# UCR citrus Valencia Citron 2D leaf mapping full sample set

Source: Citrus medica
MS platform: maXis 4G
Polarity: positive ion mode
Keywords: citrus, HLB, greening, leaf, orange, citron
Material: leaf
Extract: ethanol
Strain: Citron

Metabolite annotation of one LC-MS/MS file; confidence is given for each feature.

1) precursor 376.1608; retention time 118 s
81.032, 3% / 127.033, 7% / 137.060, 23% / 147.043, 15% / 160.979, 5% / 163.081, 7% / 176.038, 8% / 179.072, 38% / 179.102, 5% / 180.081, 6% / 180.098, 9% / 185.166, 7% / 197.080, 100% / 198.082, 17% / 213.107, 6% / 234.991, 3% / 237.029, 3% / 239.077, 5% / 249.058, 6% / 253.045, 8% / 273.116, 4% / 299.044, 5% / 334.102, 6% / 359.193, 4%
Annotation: Fragments: 273.116 C9H21O9+, 197.080 C10H13O4+, 180.081 C13H10N+, 147.043 C9H7O2+, 137.060 C8H9O2+. The ion is C16H26NO9+. (p = 0.97)

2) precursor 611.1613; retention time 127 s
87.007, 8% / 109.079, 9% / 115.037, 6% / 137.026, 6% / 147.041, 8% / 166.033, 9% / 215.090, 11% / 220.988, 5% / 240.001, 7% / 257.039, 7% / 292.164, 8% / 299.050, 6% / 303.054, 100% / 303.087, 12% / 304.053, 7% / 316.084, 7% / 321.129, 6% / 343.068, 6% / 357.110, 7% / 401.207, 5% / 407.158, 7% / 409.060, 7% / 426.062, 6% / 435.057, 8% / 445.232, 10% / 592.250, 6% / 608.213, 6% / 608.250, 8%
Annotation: Main product ions: 435.057 C19H15O12+, 303.087 C16H15O6+, 303.054 C8H15O12+, 215.090 C10H15O5+. The ion is C27H31O16+. Likely class: Flavonoids. (p = 0.98)

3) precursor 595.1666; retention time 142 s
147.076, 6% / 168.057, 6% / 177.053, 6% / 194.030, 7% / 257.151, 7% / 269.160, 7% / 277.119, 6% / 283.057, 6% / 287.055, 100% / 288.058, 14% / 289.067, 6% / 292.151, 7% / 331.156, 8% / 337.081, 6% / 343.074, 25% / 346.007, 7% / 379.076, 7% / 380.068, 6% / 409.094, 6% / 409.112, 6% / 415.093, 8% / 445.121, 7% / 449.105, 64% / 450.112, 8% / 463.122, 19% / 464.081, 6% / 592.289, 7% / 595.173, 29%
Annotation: The ion is C27H31O15+. (p = 1.00)

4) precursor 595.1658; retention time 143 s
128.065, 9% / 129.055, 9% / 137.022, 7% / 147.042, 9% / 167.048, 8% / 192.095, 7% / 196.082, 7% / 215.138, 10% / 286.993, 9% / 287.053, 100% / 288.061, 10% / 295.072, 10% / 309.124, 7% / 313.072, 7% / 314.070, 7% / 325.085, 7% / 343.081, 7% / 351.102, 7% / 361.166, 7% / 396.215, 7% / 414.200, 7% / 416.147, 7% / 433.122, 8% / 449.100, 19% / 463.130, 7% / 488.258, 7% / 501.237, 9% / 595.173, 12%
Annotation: The ion is C27H31O15+. Likely class: Flavonoids. (p = 1.00)

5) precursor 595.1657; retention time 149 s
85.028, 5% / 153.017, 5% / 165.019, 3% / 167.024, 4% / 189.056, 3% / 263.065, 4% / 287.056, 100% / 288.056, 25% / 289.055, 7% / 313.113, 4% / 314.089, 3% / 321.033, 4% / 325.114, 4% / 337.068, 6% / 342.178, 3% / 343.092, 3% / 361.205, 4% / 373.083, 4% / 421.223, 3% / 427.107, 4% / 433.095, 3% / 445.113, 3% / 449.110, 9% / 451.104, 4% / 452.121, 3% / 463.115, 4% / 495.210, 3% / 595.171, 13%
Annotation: The ion is C27H31O15+. (p = 1.00)

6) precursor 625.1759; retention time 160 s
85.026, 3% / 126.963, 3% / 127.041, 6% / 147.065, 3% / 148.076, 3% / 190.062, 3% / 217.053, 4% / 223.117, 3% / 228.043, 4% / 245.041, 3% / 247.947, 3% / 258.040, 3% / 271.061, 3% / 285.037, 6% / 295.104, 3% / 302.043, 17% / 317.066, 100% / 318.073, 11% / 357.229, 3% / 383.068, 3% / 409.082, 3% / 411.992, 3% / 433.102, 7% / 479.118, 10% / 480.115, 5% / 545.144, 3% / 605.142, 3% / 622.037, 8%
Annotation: The ion is C28H33O16+. (p = 0.99)

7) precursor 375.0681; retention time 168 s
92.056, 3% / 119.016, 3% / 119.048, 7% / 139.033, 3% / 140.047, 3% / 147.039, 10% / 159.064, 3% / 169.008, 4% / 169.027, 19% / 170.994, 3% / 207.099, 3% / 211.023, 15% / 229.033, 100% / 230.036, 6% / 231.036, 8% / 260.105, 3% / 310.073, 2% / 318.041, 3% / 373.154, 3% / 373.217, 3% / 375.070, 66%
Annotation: C16H16NaO9+; most likely C16H16O9 as [M+Na]+. No structure assigned. (p = 0.95).
Ranked candidates for C16H16O9 [M+Na]+: COC(=O)CC(C(=O)O)C(OC(=O)C=Cc1ccc(O)cc1)C(=O)O: 0.14; COC(=O)C(CC(=O)O)C(OC(=O)C=Cc1ccc(O)cc1)C(=O)O (in silico): 0.06; something else: 0.80

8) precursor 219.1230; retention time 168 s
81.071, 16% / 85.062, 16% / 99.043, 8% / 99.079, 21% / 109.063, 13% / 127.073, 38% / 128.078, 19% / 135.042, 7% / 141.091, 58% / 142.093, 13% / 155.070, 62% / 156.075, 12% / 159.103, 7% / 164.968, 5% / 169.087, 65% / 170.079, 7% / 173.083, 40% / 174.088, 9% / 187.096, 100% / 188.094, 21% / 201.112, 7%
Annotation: Peaks explained: 187.096 C9H15O4+, 169.087 C9H13O3+, 155.070 C8H11O3+. C10H19O5+; most likely C10H18O5 as [M+H]+. No structure assigned. (p = 0.97)

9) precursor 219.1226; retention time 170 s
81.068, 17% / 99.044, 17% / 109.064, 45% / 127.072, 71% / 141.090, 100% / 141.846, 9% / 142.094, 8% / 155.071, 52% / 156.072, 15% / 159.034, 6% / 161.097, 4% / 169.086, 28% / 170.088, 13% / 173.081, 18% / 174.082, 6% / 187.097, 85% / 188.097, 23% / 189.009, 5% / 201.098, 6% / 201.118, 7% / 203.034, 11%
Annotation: C10H19O5+; most likely C10H18O5 as [M+H]+. No structure assigned. (p = 0.96)

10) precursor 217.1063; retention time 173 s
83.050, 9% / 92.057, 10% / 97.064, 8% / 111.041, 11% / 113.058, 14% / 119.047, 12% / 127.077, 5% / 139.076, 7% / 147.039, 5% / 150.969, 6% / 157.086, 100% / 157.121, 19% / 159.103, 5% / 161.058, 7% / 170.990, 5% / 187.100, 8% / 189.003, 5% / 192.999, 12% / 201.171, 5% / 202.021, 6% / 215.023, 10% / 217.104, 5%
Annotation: The ion is C10H17O5+. Another ion of the same compound would help confirm this. (p = 0.95)

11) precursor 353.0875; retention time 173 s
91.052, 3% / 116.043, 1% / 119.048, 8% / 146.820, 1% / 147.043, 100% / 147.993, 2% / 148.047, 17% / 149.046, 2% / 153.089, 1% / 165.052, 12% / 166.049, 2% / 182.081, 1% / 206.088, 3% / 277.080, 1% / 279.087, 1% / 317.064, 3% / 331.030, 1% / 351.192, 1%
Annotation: C16H17O9+; most likely C16H16O9 as [M+H]+. No structure assigned. Another ion of the same compound would help confirm this. (p = 0.91)

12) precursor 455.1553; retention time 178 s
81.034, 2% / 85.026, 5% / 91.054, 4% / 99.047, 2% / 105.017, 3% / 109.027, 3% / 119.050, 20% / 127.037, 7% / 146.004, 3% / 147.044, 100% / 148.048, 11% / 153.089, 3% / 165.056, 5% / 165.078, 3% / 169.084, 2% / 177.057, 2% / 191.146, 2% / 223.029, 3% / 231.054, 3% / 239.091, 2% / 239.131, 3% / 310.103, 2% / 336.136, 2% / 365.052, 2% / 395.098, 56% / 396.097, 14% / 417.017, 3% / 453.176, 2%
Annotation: C21H27O11+; most likely C21H26O11 as [M+H]+. No structure assigned. Likely class: Cinnamic acids and derivatives. (p = 0.95)

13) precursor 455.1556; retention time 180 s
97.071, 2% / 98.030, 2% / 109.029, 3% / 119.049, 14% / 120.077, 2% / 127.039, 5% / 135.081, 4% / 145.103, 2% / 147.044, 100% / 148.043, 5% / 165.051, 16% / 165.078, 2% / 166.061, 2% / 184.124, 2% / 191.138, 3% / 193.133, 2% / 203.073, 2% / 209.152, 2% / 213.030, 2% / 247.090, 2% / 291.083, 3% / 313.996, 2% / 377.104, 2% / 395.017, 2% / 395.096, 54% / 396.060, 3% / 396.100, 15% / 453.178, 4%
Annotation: C21H27O11+; most likely C21H26O11 as [M+H]+. No structure assigned. Likely class: Cinnamic acids and derivatives. (p = 0.95)

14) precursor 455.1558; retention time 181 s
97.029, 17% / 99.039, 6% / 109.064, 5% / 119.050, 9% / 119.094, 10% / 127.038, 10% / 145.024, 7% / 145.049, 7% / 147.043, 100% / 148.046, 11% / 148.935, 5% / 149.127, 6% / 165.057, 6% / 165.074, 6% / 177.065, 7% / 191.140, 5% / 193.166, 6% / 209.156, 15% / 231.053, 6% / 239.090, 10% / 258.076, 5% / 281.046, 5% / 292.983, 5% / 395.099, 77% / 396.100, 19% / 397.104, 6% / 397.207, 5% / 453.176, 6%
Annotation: C21H27O11+; most likely C21H26O11 as [M+H]+. No structure assigned. Likely class: Cinnamic acids and derivatives. (p = 0.90)

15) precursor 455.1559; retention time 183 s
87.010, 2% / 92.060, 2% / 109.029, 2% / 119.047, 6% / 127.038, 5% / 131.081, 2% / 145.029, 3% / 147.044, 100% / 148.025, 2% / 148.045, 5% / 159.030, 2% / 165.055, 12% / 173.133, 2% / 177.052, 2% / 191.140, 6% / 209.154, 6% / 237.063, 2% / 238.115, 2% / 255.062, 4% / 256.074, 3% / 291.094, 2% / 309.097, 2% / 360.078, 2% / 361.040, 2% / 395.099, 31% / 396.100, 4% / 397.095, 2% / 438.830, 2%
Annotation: C21H27O11+; most likely C21H26O11 as [M+H]+. No structure assigned. Likely class: Cinnamic acids and derivatives. (p = 0.93)

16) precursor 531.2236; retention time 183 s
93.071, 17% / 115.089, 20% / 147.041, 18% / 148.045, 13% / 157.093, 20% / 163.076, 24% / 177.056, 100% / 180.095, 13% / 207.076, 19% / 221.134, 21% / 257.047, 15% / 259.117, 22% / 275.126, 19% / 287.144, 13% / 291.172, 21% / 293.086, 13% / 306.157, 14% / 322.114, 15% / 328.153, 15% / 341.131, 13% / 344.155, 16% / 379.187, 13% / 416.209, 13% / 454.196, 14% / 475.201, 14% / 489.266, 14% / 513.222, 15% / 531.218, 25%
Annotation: Unassigned.

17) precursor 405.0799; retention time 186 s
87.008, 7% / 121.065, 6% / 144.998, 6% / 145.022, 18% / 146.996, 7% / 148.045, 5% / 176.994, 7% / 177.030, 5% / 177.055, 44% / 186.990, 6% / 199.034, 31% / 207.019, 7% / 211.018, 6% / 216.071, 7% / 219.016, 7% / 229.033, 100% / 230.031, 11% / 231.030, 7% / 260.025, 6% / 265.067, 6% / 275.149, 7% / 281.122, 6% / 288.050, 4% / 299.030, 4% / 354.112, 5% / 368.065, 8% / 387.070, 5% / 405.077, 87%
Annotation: Fragments: 229.033 C9H9O7+, 199.034 C10H8NaO3+, 177.055 C10H9O3+. The ion is C17H18NaO10+. (p = 0.91)

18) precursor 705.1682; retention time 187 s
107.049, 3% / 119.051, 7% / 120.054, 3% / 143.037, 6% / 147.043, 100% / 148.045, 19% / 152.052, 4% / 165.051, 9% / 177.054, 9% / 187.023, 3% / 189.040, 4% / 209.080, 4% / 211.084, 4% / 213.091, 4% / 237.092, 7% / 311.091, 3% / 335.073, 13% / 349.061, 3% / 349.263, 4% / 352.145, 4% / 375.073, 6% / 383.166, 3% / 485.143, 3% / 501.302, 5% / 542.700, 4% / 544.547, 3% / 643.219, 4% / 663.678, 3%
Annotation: Assigned ions: 147.043 C9H7O2+, 119.051 C5H8FO2+. Level 4: C29H33F3N2O13P+.

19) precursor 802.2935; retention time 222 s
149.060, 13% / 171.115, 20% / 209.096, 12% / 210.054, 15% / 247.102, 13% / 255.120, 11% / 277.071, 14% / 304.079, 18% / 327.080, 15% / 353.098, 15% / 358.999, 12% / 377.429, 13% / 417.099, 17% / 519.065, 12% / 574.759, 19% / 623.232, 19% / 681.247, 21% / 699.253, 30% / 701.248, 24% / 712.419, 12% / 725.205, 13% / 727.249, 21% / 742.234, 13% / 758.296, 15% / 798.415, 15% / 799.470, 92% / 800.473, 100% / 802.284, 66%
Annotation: Unassigned.

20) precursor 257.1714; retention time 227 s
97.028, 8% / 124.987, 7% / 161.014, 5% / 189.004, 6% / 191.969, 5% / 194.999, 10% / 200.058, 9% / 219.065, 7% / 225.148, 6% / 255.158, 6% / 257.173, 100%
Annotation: No annotation.

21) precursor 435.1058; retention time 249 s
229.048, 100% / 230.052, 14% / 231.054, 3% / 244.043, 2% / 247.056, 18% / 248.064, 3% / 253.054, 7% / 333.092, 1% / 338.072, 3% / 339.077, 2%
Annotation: The ion is C22H20NaO8+. (p = 0.99)

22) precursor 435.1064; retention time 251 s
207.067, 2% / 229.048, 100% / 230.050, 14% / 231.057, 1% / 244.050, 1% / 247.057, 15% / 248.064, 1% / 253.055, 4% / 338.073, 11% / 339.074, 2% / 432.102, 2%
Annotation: The ion is C22H20NaO8+. (p = 0.99)
